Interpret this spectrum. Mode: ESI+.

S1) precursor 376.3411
342.3076:127
341.3037:999 C21H41O3+
285.2784:77 C18H37O2+
133.9257:51
123.1168:231 C9H15+
111.1171:101 C8H15+
109.1012:559 C8H13+
97.1016:316 C7H13+
95.0858:812 C7H11+
85.1016:282 C6H13+
83.0861:237 C6H11+
81.0704:551 C6H9+
71.0860:335 C5H11+
69.0704:113
67.0549:221
57.0706:407
57.0342:53
55.0548:51
Annotation: Level 3: C21H42O4 | [M+NH4]+ | MG 18:0 or isomer. Class: monoacylglycerol. Elutes at 12.0 min.

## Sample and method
The study covers: Bacteria, Fungi
Mass spectrometer: Q Exactive Plus
Sample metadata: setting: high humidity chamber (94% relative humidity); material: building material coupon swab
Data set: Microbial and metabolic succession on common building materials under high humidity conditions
